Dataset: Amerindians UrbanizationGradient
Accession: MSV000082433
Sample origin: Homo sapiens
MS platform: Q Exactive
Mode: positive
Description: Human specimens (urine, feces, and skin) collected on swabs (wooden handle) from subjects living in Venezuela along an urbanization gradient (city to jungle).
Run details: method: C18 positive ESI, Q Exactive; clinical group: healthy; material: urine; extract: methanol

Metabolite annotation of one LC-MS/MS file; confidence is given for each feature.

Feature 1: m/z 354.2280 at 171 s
{"ions": [[354.2279, 100, "C19H32NO5+ precursor"], [85.0286, 68, "C4H5O2+"], [133.1012, 36, "C10H13+"], [60.0813, 21, "C3H10N+"], [93.0700, 15, "C7H9+"], [175.1117, 13, "C12H15O+"], [151.1119, 12, "C10H15O+"], [193.1222, 12, "C12H17O2+"], [147.1169, 11, "C11H15+"], [135.0805, 11, "C9H11O+"], [105.0699, 9, "C8H9+"], [107.0856, 6, "C8H11+"], [91.0543, 6, "C7H7+"], [161.0598, 6, "C10H9O2+"]]}
Interpretation: CAR 12:3;O, C19H31NO5, [M+H]+; acylcarnitine by its class-specific fragments.

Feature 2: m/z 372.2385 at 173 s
{"ions": [[372.2386, 100, "C19H34NO6+ precursor"], [85.0286, 30, "C4H5O2+"], [69.0339, 27, "C4H5O+"], [169.1225, 20, "C10H17O2+"], [60.0813, 18, "C3H10N+"], [99.0805, 17, "C6H11O+"], [151.1118, 11, "C10H15O+"], [71.0859, 10, "C5H11+"], [81.0701, 10, "C6H9+"], [133.1012, 10, "C10H13+"], [83.0857, 9, "C6H11+"], [95.0492, 7, "C6H7O+"], [144.1019, 6, "C7H14NO2+"], [123.1169, 6, "C9H15+"]]}
Interpretation: Lipid: CAR 12:2;O2 (C19H33NO6, [M+H]+). The places of the oxygens and of any double bond are not determined.

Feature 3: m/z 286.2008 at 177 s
{"ions": [[85.0286, 100, "C4H5O2+"], [286.2009, 46, "C15H28NO4+ precursor"], [227.1280, 14, "C12H19O4+ (C3H9N lost)"], [60.0813, 10, "C3H10N+"], [97.1012, 5, "C7H13+"]]}
Interpretation: The ion is C15H28NO4+. Class: Fatty Acyls. Confidence 1.00.

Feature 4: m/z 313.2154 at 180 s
{"ions": [[313.2154, 100, "C21H29O2+ precursor"], [295.2051, 45, "C21H27O+ (H2O lost)"], [253.1951, 21, "C19H25+ (C2H4O2 lost)"], [159.1170, 18, "C12H15+"], [133.1012, 18, "C10H13+"], [81.0701, 17, "C6H9+"], [85.0286, 17, "C4H5O2+"], [107.0856, 16, "C8H11+"], [145.1012, 16, "C11H13+"], [149.1326, 15, "C11H17+"], [157.1013, 15, "C12H13+"], [95.0856, 15, "C7H11+"], [93.0700, 14, "C7H9+"], [283.2053, 14, "C20H27O+ (CH2O lost)"]]}
Interpretation: The ion is C21H29O2+. Possibly formed in the source. Confidence 1.00.

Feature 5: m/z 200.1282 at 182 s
{"ions": [[76.0396, 100, "C2H6NO2+"], [97.1013, 82, "C7H13+"], [125.0962, 52, "C8H13O+ (C2H5NO2 lost)"], [55.0548, 39, "C4H7+"], [200.1282, 35, "C10H18NO3+ precursor"], [83.0857, 23, "C6H11+"], [67.0546, 10, "C5H7+"], [107.0856, 9, "C8H11+ (C2H7NO3 lost)"], [81.0701, 8, "C6H9+"], [101.0234, 7], [69.0703, 7, "C5H9+"], [154.1228, 6, "C9H16NO+ (CH2O2 lost)"], [69.0339, 5, "C4H5O+"], [79.0545, 5, "C6H7+"]]}
Interpretation: Level 3: related to the [M+H-H2O]+ ion of 3-hydroxynonanoyl glycine, CCCCCCC(O)CC(=O)NCC(=O)O, with -CH2 (-14.0157 Da). Ion formula C10H18NO3+. Treat the relationship as a lead only.

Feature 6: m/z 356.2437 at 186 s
{"ions": [[85.0286, 100, "C4H5O2+"], [356.2436, 94, "C19H34NO5+ precursor"], [60.0813, 24, "C3H10N+"], [153.1275, 23, "C10H17O+"], [135.1169, 16, "C10H15+"], [195.1381, 9, "C12H19O2+"], [276.1592, 9, "C16H22NO3+ (C3H12O2 lost)"], [297.1692, 8, "C16H25O5+ (C3H9N lost)"], [177.1275, 6, "C12H17O+"], [144.1020, 6, "C7H14NO2+"], [151.1119, 6, "C10H15O+"], [149.1326, 5, "C11H17+"], [93.0699, 4, "C7H9+"], [133.1013, 4, "C10H13+"]]}
Interpretation: CAR 12:2;O, C19H33NO5, [M+H]+; acylcarnitine by its class-specific fragments.

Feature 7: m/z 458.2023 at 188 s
{"ions": [[151.0755, 100, "C9H11O2+"], [247.1329, 39, "C15H19O3+"], [265.1433, 25, "C15H21O4+"], [167.0704, 6, "C9H11O3+"], [229.1223, 4, "C15H17O2+"], [127.0754, 4, "C7H11O2+"], [152.0788, 4]]}
Interpretation: C21H32NO10+; most likely C21H28O10 as [M+NH4]+. No structure assigned. Class: Organooxygen compounds. Confidence 0.99.
Chance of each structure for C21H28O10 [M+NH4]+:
- gamma-CEHC glucuronide, Cc1c(OC2OC(C(=O)O)C(O)C(O)C2O)cc2c(c1C)OC(C)(CCC(=O)O)CC2 (0.45)
- something else (0.55)

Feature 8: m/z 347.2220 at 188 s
{"ions": [[347.2221, 100, "C21H31O4+ precursor"], [329.2110, 50, "C21H29O3+ (H2O lost)"], [149.1326, 27, "C11H17+"], [311.1999, 23, "C21H27O2+ (2 H2O lost)"], [243.1743, 15, "C17H23O+"], [225.1638, 15, "C17H21+"], [85.0286, 12, "C4H5O2+"], [269.1903, 12, "C19H25O+ (C2H6O3 lost)"], [299.1999, 11, "C20H27O2+ (CH4O2 lost)"], [293.1899, 10, "C21H25O+ (3 H2O lost)"], [147.1169, 8, "C11H15+"], [107.0856, 8, "C8H11+"], [93.0700, 8, "C7H9+"], [121.0648, 8, "C8H9O+"]]}
Interpretation: The ion is C21H31O4+. Confidence 1.00.

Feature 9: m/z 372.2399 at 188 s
{"ions": [[85.0286, 100, "C4H5O2+"], [372.2388, 97, "C19H34NO6+ precursor"], [147.1169, 29, "C11H15+"], [60.0813, 24, "C3H10N+"], [261.1486, 24, "C16H21O3+"], [243.1379, 21, "C16H19O2+"], [267.1589, 19, "C15H23O4+"], [318.1700, 19], [165.1276, 15, "C11H17O+"], [279.1587, 14, "C16H23O4+ (C3H11NO2 lost)"], [215.1435, 14], [297.1690, 13, "C16H25O5+ (C3H9NO lost)"], [193.1224, 12, "C12H17O2+"], [175.1119, 12, "C12H15O+"]]}
Interpretation: CAR 12:2;O2, C19H33NO6, [M+H]+; acylcarnitine by its class-specific fragments. Only the carbons, unsaturation and extra oxygens of the chain are known.

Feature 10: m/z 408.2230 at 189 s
{"ions": [[179.1432, 100, "C12H19O+"], [137.1326, 82, "C10H17+"], [161.1327, 82, "C12H17+"], [83.0857, 49, "C6H11+"], [197.1538, 47, "C12H21O2+"], [115.0754, 32, "C6H11O2+"], [95.0856, 24, "C7H11+"], [81.0701, 24, "C6H9+"], [141.0183, 23, "C6H5O4+"], [119.0856, 21, "C9H11+"], [127.0754, 21, "C7H11O2+"], [135.1168, 20, "C10H15+"], [123.0805, 20, "C8H11O+"], [141.0910, 19, "C8H13O2+"]]}
Interpretation: C18H34NO9+; most likely C18H30O9 as [M+NH4]+. No structure assigned. Confidence 0.95.

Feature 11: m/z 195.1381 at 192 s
{"ions": [[83.0493, 100, "C5H7O+"], [135.1168, 60, "C10H15+ (C2H4O2 lost)"], [93.0700, 55, "C7H9+"], [111.0442, 34, "C6H7O2+ (C6H12 lost)"], [177.1275, 24, "C12H17O+ (H2O lost)"], [79.0545, 24, "C6H7+"], [107.0856, 23, "C8H11+ (C4H8O2 lost)"], [81.0701, 21, "C6H9+"], [195.1380, 19, "C12H19O2+ precursor"], [149.1326, 18, "C11H17+ (CH2O2 lost)"], [121.0648, 16, "C8H9O+ (C4H10O lost)"], [95.0856, 15, "C7H11+"], [167.1431, 15, "C11H19O+ (CO lost)"], [159.1170, 14, "C12H15+ (2 H2O lost)"]]}
Interpretation: The ion is C12H19O2+. Confidence 1.00.

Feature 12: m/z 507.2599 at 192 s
{"ions": [[313.2155, 100, "C21H29O2+"], [295.2049, 82, "C21H27O+"], [331.2264, 70, "C21H31O3+"], [253.1950, 46, "C19H25+"], [301.2154, 45, "C20H29O2+"], [271.2051, 32, "C19H27O+"], [283.2054, 22, "C20H27O+"], [141.0182, 22, "C6H5O4+"], [107.0856, 21, "C8H11+"], [277.1957, 19, "C21H25+"], [267.2106, 17, "C20H27+"], [85.0286, 17, "C4H5O2+"], [95.0856, 15, "C7H11+"], [145.1013, 15, "C11H13+"]]}
Interpretation: The ion is C27H39O9+. Confidence 0.92.
Chance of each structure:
- Cortolone-3-glucuronide, CC12CC(OC3OC(C(=O)O)C(O)C(O)C3O)CCC1CCC1C2C(=O)CC2(C)C1CCC2(O)C(O)CO as [M+H-2H2O]+ (0.18)
- CC12CCC(OC3OC(C(=O)O)C(O)C(O)C3O)CC1CCC1C2C(O)CC2(C)C1CCC2(O)C(=O)CO as [M+H-2H2O]+ (0.11)
- CC12CC(=O)C3C(CCC4CC(OC5OC(C(=O)O)C(O)C(O)C5O)CCC43C)C1CCC2C(=O)CO as [M+H-H2O]+ (0.06)
- CC12CC(=O)C3C(CCC4CC(O)CCC43C)C1CCC2C(=O)COC1OC(C(=O)O)C(O)C(O)C1O as [M+H-H2O]+ (0.04)
- something else (0.61)

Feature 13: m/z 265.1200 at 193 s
{"ions": [[130.0500, 100, "C5H8NO3+"], [84.0446, 19, "C4H6NO+"], [91.0543, 16, "C7H7+ benzyl/tropylium"], [136.0758, 14, "C8H10NO+"], [129.0658, 12, "C5H9N2O2+"], [147.0765, 12, "C5H11N2O3+"], [151.0755, 7], [247.1691, 5], [83.0606, 4, "C4H7N2+"], [101.0710, 4, "C4H9N2O+"]]}
Interpretation: [M+H]+, C13H16N2O4, NC(=O)CCC(NC(=O)Cc1ccccc1)C(=O)O, Phenylacetylglutamine [level 2] Isomers are not excluded.

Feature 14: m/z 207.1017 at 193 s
{"ions": [[147.0805, 100, "C10H11O+ (C2H4O2 lost)"], [161.0962, 99, "C11H13O+ (CH2O2 lost)"], [189.0911, 87, "C12H13O2+ (H2O lost)"], [207.1011, 44, "C12H15O3+ precursor"], [84.9599, 39], [131.0492, 30, "C9H7O+ (C3H8O2 lost)"], [119.0856, 22, "C9H11+ (C3H4O3 lost)"], [143.9968, 20], [143.0856, 19, "C11H11+ (CH2O2 + H2O lost)"], [105.0699, 16, "C8H9+"], [91.0543, 14, "C7H7+"], [107.0492, 13, "C7H7O+"], [133.1012, 12, "C10H13+ (C2H2O3 lost)"], [147.1169, 12]]}
Interpretation: The ion is C12H15O3+. Possibly formed in the source. Confidence 1.00.

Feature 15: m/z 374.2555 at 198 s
{"ions": [[374.2542, 100, "C19H36NO6+ precursor"], [85.0286, 95, "C4H5O2+"], [231.1592, 47, "C12H23O4+"], [60.0813, 24, "C3H10N+"], [149.1326, 20, "C11H17+"], [263.1640, 13, "C16H23O3+"], [167.1431, 13, "C11H19O+"], [81.0701, 9, "C6H9+"], [315.1801, 8, "C16H27O6+ (C3H9N lost)"], [217.1227, 8], [93.0700, 7, "C7H9+"], [159.1171, 6, "C12H15+"], [95.0856, 6, "C7H11+"], [269.1746, 6, "C15H25O4+"]]}
Interpretation: CAR 12:1;O2, C19H35NO6, [M+H]+; acylcarnitine by its class-specific fragments. The places of the oxygens and of any double bond are not determined.

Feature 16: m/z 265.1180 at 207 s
{"ions": [[130.0499, 100, "C5H8NO3+"], [84.0446, 20, "C4H6NO+"], [136.0758, 17, "C8H10NO+"], [91.0543, 15, "C7H7+ benzyl/tropylium"], [129.0658, 14, "C5H9N2O2+"], [147.0765, 12, "C5H11N2O3+"], [247.1691, 5], [83.0605, 4, "C4H7N2+"], [151.0755, 4], [101.0710, 4, "C4H9N2O+"]]}
Interpretation: Neutral formula C13H16N2O4 ([M+H]+); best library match Phenylacetylglutamine, SMILES NC(=O)CCC(NC(=O)Cc1ccccc1)C(=O)O.

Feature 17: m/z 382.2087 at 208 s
{"ions": [[153.1275, 100, "C10H17O+"], [171.1381, 73, "C10H19O2+"], [135.1169, 49, "C10H15+"], [85.0286, 44, "C4H5O2+"], [81.0702, 17, "C6H9+"], [69.0703, 16, "C5H9+"], [95.0857, 15, "C7H11+"], [107.0856, 14, "C8H11+"], [93.0699, 14, "C7H9+"], [189.1487, 13, "C10H21O3+"], [97.0650, 13, "C6H9O+"], [119.0857, 13, "C9H11+"], [60.0813, 11], [161.1326, 11, "C12H17+"]]}
Interpretation: C16H32NO9+; most likely C16H28O9 as [M+NH4]+. No structure assigned. Confidence 0.97.

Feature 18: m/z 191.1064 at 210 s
{"ions": [[191.1064, 100, "C12H15O2+ precursor"], [145.1012, 69, "C11H13+ (CH2O2 lost)"], [131.0857, 52, "C10H11+ (C2H4O2 lost)"], [59.0496, 37, "C3H7O+"], [163.1119, 35, "C11H15O+ (CO lost)"], [173.0963, 29, "C12H13O+ (H2O lost)"], [105.0699, 19, "C8H9+ (C4H6O2 lost)"], [91.0544, 19, "C7H7+"], [107.0493, 18, "C7H7O+ (C5H8O lost)"], [117.0699, 17, "C9H9+ (C3H6O2 lost)"], [146.0598, 17], [107.0856, 16, "C8H11+ (C4H4O2 lost)"], [167.9769, 16], [93.0699, 15, "C7H9+ (C5H6O2 lost)"]]}
Interpretation: The ion is C12H15O2+. Confidence 1.00.

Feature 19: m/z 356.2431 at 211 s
{"ions": [[356.2435, 100, "C19H34NO5+ precursor"], [135.1169, 52, "C10H15+"], [71.0495, 27, "C4H7O+"], [85.0286, 22, "C4H5O2+"], [153.1276, 21, "C10H17O+"], [60.0813, 18, "C3H10N+"], [107.0856, 17, "C8H11+"], [93.0700, 16, "C7H9+"], [109.1013, 10, "C8H13+"], [79.0545, 9, "C6H7+"], [81.0701, 9, "C6H9+"], [67.0546, 7, "C5H7+"], [213.0758, 7, "C10H13O5+"], [144.1020, 6, "C7H14NO2+"]]}
Interpretation: acylcarnitine; CAR 12:2;O; C19H33NO5; [M+H]+. The places of the oxygens and of any double bond are not determined.

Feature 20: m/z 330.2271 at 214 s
{"ions": [[330.2266, 100, "C17H32NO5+ precursor"], [85.0286, 62, "C4H5O2+"], [127.1118, 31, "C8H15O+"], [57.0704, 23, "C4H9+"], [60.0813, 20, "C3H10N+"], [109.1013, 9, "C8H13+"], [144.1020, 8, "C7H14NO2+"], [187.1330, 6, "C10H19O3+"], [145.0498, 5, "C6H9O4+"], [162.1124, 5, "C7H16NO3+"], [148.0735, 4], [81.0701, 4, "C6H9+"], [169.1227, 4, "C10H17O2+"], [67.0546, 4, "C5H7+"]]}
Interpretation: Fragments are those of a acylcarnitine. Mass fits CAR 10:1;O, C17H31NO5, as [M+H]+.

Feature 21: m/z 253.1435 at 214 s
{"ions": [[151.0755, 100, "C9H11O2+"], [193.1224, 65, "C12H17O2+ (C2H4O2 lost)"], [197.0809, 52, "C10H13O4+ (C4H8 lost)"], [179.0704, 50, "C10H11O3+ (C4H10O lost)"], [109.1013, 37, "C8H13+"], [235.1328, 29, "C14H19O3+ (H2O lost)"], [253.1430, 28, "C14H21O4+ precursor"], [190.9864, 21], [217.1227, 20, "C14H17O2+ (2 H2O lost)"], [67.0546, 18, "C5H7+"], [207.1379, 16, "C13H19O2+ (CH2O2 lost)"], [232.9971, 12], [98.9754, 12], [189.1275, 12, "C13H17O+ (CH2O2 + H2O lost)"]]}
Interpretation: The ion is C14H21O4+. Confidence 1.00.

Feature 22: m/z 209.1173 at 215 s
{"ions": [[163.1119, 100, "C11H15O+ (CH2O2 lost)"], [84.9599, 96], [149.0963, 57, "C10H13O+ (C2H4O2 lost)"], [135.0442, 48, "C8H7O2+ (C4H10O lost)"], [143.9969, 39], [149.0599, 31, "C9H9O2+ (C3H8O lost)"], [209.1164, 31, "C12H17O3+ precursor"], [191.1067, 30, "C12H15O2+ (H2O lost)"], [145.1013, 30, "C11H13+ (CH2O2 + H2O lost)"], [102.9703, 28], [107.0856, 25, "C8H11+"], [139.0390, 25, "C7H7O3+ (C5H10 lost)"], [81.0701, 24, "C6H9+"], [93.0700, 24, "C7H9+"]]}
Interpretation: The ion is C12H17O3+. Confidence 1.00.

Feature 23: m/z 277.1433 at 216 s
{"ions": [[231.1381, 100, "C15H19O2+ (CH2O2 lost)"], [259.1328, 76, "C16H19O3+ (H2O lost)"], [241.1225, 39, "C16H17O2+ (2 H2O lost)"], [277.1430, 32, "C16H21O4+ precursor"], [165.0911, 28, "C10H13O2+"], [189.0911, 26, "C12H13O2+ (C4H8O2 lost)"], [217.1224, 23, "C14H17O2+ (C2H4O2 lost)"], [215.1070, 23, "C14H15O2+ (C2H6O2 lost)"], [93.0700, 17, "C7H9+"], [203.1067, 16, "C13H15O2+ (C3H6O2 lost)"], [213.1277, 14, "C15H17O+ (CH2O2 + H2O lost)"], [189.1273, 12, "C13H17O+ (C3H4O3 lost)"], [151.0756, 12, "C9H11O2+"], [81.0701, 10, "C6H9+"]]}
Interpretation: C16H21O4+; most likely C16H20O4 as [M+H]+. No structure assigned. Confidence 0.82.
Chance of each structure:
- CC1=C(C)C(=O)C(CCC2(C)CCC(=O)O2)=C(C)C1=O as [M+H]+ (0.21)
- CC(=CCC1=C(C)C(=O)C(C)=C(C)C1=O)CCC(=O)O as [M+H]+ (0.16)
- Tocopheronic acid, CC1=C(C)C(=O)C(CCC(C)(O)CCC(=O)O)=C(C)C1=O as [M+H-H2O]+ (0.07)
- something else (0.56)

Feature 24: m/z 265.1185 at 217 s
{"ions": [[130.0500, 100, "C5H8NO3+"], [84.0446, 20, "C4H6NO+"], [136.0758, 17, "C8H10NO+"], [91.0543, 16, "C7H7+ benzyl/tropylium"], [129.0658, 13, "C5H9N2O2+"], [147.0765, 12, "C5H11N2O3+"], [83.0605, 5, "C4H7N2+"], [93.0700, 4], [101.0710, 4, "C4H9N2O+"], [151.0756, 4], [121.1012, 3], [247.1692, 3]]}
Interpretation: [M+H]+ of Phenylacetylglutamine (C13H16N2O4); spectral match. NC(=O)CCC(NC(=O)Cc1ccccc1)C(=O)O No standard was run, so an isomer is possible.

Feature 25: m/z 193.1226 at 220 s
{"ions": [[133.1013, 100, "C10H13+ (C2H4O2 lost)"], [147.1169, 47, "C11H15+ (CH2O2 lost)"], [193.1223, 35, "C12H17O2+ precursor"], [175.1120, 31, "C12H15O+ (H2O lost)"], [91.0543, 27, "C7H7+"], [105.0700, 22, "C8H9+ (C4H8O2 lost)"], [131.0856, 17, "C10H11+ (C2H6O2 lost)"], [119.0856, 14, "C9H11+ (C3H6O2 lost)"], [93.0700, 11, "C7H9+"], [133.0650, 11, "C9H9O+ (C3H8O lost)"], [157.1014, 11, "C12H13+ (2 H2O lost)"], [79.0545, 11, "C6H7+"], [135.0443, 7, "C8H7O2+ (C4H10 lost)"], [150.0076, 7]]}
Interpretation: The ion is C12H17O2+. Confidence 1.00.

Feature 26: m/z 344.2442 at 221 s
{"ions": [[344.2432, 100, "C18H34NO5+ precursor"], [71.0859, 36, "C5H11+"], [85.0286, 22, "C4H5O2+"], [57.0704, 19, "C4H9+"], [60.0813, 15, "C3H10N+"], [123.1170, 9, "C9H15+"], [148.0752, 9, "C9H10NO+"], [141.1274, 7, "C9H17O+"], [144.1022, 7, "C7H14NO2+"], [273.1484, 6], [81.0701, 5, "C6H9+"], [113.1326, 5, "C8H17+"], [145.0496, 4, "C6H9O4+"], [291.1585, 4]]}
Interpretation: acylcarnitine; CAR 11:1;O; C18H33NO5; [M+H]+. The places of the oxygens and of any double bond are not determined.

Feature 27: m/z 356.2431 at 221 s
{"ions": [[356.2434, 100, "C19H34NO5+ precursor"], [135.1169, 56, "C10H15+"], [85.0285, 53, "C4H5O2+"], [153.1275, 33, "C10H17O+"], [60.0813, 29, "C3H10N+"], [93.0700, 21, "C7H9+"], [67.0546, 18, "C5H7+"], [107.0856, 18, "C8H11+"], [232.1181, 16, "C10H18NO5+"], [79.0545, 14, "C6H7+"], [69.0703, 13, "C5H9+"], [85.0649, 8, "C5H9O+"], [149.1326, 8, "C11H17+"], [81.0701, 8, "C6H9+"]]}
Interpretation: Level 3: CAR 12:2;O | C19H33NO5 | [M+H]+.

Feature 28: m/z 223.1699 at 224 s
{"ions": [[93.0700, 100, "C7H9+"], [163.1483, 84, "C12H19+ (C2H4O2 lost)"], [121.1012, 70, "C9H13+"], [107.0856, 64, "C8H11+"], [95.0856, 63, "C7H11+"], [223.1689, 53, "C14H23O2+ precursor"], [81.0701, 51, "C6H9+"], [205.1589, 44, "C14H21O+ (H2O lost)"], [79.0544, 42, "C6H7+"], [109.1013, 41, "C8H13+"], [67.0546, 39, "C5H7+"], [149.0963, 38, "C10H13O+ (C4H10O lost)"], [187.1483, 31, "C14H19+ (2 H2O lost)"], [135.0805, 31, "C9H11O+ (C5H12O lost)"]]}
Interpretation: The ion is C14H23O2+. Confidence 1.00.

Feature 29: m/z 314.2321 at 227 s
{"ions": [[85.0286, 100, "C4H5O2+"], [314.2321, 44, "C17H32NO4+ precursor"], [255.1591, 18, "C14H23O4+ (C3H9N lost)"], [60.0813, 8, "C3H10N+"], [153.1275, 7, "C10H17O+"], [69.0703, 4], [171.1381, 4]]}
Interpretation: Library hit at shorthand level: CAR 10:1 | C17H32NO4 | [M]+.

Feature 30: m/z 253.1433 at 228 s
{"ions": [[217.1227, 100, "C14H17O2+ (2 H2O lost)"], [189.1275, 60, "C13H17O+ (CH2O2 + H2O lost)"], [207.1382, 39, "C13H19O2+ (CH2O2 lost)"], [235.1331, 38, "C14H19O3+ (H2O lost)"], [171.1170, 37, "C13H15+ (CH6O4 lost)"], [175.1119, 30, "C12H15O+ (C2H6O3 lost)"], [147.1169, 26, "C11H15+"], [199.1118, 23, "C14H15O+ (3 H2O lost)"], [157.1014, 21, "C12H13+ (C2H8O4 lost)"], [133.1012, 14, "C10H13+"], [193.1226, 12, "C12H17O2+ (C2H4O2 lost)"], [181.1010, 12, "C14H13+ (H8O4 lost)"], [119.0856, 11, "C9H11+"], [105.0700, 10, "C8H9+"]]}
Interpretation: The ion is C14H21O4+. Confidence 1.00.

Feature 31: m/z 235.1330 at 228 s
{"ions": [[217.1227, 100, "C14H17O2+ (H2O lost)"], [189.1275, 66, "C13H17O+ (CH2O2 lost)"], [171.1170, 35, "C13H15+ (CH2O2 + H2O lost)"], [235.1329, 30, "C14H19O3+ precursor"], [175.1119, 23, "C12H15O+ (C2H4O2 lost)"], [199.1119, 16, "C14H15O+ (2 H2O lost)"], [157.1014, 11, "C12H13+ (C2H6O3 lost)"], [147.1169, 11, "C11H15+ (C3H4O3 lost)"], [181.1010, 10, "C14H13+ (3 H2O lost)"], [129.0699, 8, "C10H9+"], [105.0700, 7, "C8H9+"], [119.0856, 7, "C9H11+"], [218.1259, 6], [207.1379, 6, "C13H19O2+ (CO lost)"]]}
Interpretation: The ion is C14H19O3+. Confidence 1.00. May be an in-source fragment of 30.

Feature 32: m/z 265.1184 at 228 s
{"ions": [[130.0500, 100, "C5H8NO3+"], [84.0446, 21, "C4H6NO+"], [91.0543, 16, "C7H7+ benzyl/tropylium"], [136.0758, 16, "C8H10NO+"], [129.0658, 13, "C5H9N2O2+"], [147.0765, 12, "C5H11N2O3+"], [247.1695, 7], [205.1589, 7], [83.0606, 4, "C4H7N2+"], [101.0710, 4, "C4H9N2O+"], [151.0756, 3]]}
Interpretation: Phenylacetylglutamine, C13H16N2O4, [M+H]+, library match (level 2). SMILES NC(=O)CCC(NC(=O)Cc1ccccc1)C(=O)O

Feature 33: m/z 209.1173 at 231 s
{"ions": [[209.1174, 100, "C12H17O3+ precursor"], [153.0548, 48, "C8H9O3+ (C4H8 lost)"], [139.0390, 31, "C7H7O3+ (C5H10 lost)"], [135.0441, 18, "C8H7O2+ (C4H10O lost)"], [57.0704, 8, "C4H9+"], [84.9599, 5], [121.0285, 3, "C7H5O2+ (C5H12O lost)"], [154.0580, 2], [191.1069, 2], [69.0703, 2], [143.9967, 2], [149.0601, 2], [163.1118, 1]]}
Interpretation: The ion is C12H17O3+. Confidence 1.00.
